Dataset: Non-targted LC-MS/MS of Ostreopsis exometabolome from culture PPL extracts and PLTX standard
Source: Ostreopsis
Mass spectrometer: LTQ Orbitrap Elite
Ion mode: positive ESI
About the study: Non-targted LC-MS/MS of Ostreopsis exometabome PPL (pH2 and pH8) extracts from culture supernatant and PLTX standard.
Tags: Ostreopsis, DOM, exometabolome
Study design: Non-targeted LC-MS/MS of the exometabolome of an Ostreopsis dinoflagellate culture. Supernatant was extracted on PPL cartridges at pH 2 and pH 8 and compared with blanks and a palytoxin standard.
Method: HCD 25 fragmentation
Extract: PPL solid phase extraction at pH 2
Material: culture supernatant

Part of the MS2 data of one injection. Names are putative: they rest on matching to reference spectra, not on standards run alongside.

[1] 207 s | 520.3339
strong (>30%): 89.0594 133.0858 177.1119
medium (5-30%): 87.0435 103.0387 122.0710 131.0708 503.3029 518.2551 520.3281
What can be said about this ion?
Tentative: undecaethylene glycol (C22H46O12, [M+NH4]+), OCCOCCOCCOCCOCCOCCOCCOCCOCCOCCOCCO, or a close isomer. Belongs to Organooxygen compounds.
Peak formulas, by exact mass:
m/z 87.0435 C4H7O2+
m/z 89.0594 C4H9O2+
m/z 131.0708 C6H11O3+
m/z 177.1119 C8H17O4+
m/z 503.3029 C22H47O12+
m/z 520.3281 C22H50NO12+ precursor

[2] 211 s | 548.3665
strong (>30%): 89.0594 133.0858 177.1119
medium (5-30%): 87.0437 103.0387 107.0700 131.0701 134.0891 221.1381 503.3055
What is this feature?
Likely formula C24H50O12 ([M+NH4]+, ion C24H54NO12+). Likely class: Organooxygen compounds. Confidence 0.93.
Peak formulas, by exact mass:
m/z 87.0437 C4H7O2+
m/z 89.0594 C4H9O2+
m/z 103.0387 C4H7O3+
m/z 107.0700 C4H11O3+
m/z 131.0701 C6H11O3+
m/z 177.1119 C8H17O4+
m/z 221.1381 C10H21O5+
m/z 503.3055 C22H47O12+
Structure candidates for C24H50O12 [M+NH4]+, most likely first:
CCOCCOCCOCCOCCOCCOCCOCCOCCOCCOCCOCCO (in silico) 0.13
not listed 0.87

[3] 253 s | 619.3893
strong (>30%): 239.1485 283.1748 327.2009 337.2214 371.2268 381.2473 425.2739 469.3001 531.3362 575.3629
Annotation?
Composition C28H59O14+; not identified further. This ion alone may not settle the call. Confidence 0.96.
Peak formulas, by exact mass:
m/z 239.1485 C10H23O6+
m/z 283.1748 C12H27O7+
m/z 327.2009 C14H31O8+
m/z 337.2214 C16H33O7+
m/z 371.2268 C16H35O9+
m/z 381.2473 C18H37O8+
m/z 425.2739 C20H41O9+
m/z 469.3001 C22H45O10+
m/z 531.3362 C24H51O12+
m/z 575.3629 C26H55O13+

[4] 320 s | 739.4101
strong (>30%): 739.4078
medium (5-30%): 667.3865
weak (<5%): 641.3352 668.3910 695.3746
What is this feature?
Likely formula C33H64O16 ([M+Na]+, ion C33H64NaO16+). This ion alone may not settle the call. Confidence 0.90.

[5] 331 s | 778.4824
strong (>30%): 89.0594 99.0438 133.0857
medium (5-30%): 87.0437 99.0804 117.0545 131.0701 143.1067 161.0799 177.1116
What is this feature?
Likely formula C35H68O17 ([M+NH4]+, ion C35H72NO17+). Confidence 0.95.
Peak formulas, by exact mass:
m/z 87.0437 C4H7O2+
m/z 89.0594 C4H9O2+
m/z 99.0438 C5H7O2+
m/z 99.0804 C6H11O+
m/z 117.0545 C5H9O3+
m/z 131.0701 C6H11O3+
m/z 143.1067 C8H15O2+
m/z 161.0799 C7H13O4+
m/z 177.1116 C8H17O4+
Structure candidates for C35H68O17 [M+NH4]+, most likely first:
C#CCOCCOCCOCCOCCOCCOCCOCCOCCOCCOCCOCCOCCOCCOCCOCCOCCO 0.16
not listed 0.84

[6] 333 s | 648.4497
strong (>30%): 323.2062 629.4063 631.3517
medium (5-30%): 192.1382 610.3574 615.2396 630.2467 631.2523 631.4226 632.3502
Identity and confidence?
No annotation.

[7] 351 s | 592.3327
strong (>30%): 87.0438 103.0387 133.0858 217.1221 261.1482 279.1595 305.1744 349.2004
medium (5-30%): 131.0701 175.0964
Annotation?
Likely formula C28H46O12 ([M+NH4]+, ion C28H50NO12+). Confidence 0.99.
Peak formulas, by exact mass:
m/z 87.0438 C4H7O2+
m/z 103.0387 C4H7O3+
m/z 131.0701 C6H11O3+
m/z 175.0964 C8H15O4+
m/z 217.1221 C14H17O2+
m/z 261.1482 C16H21O3+
m/z 279.1595 C16H23O4+
m/z 305.1744 C18H25O4+

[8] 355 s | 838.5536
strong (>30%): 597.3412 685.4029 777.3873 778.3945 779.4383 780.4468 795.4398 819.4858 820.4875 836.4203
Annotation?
Unassigned.
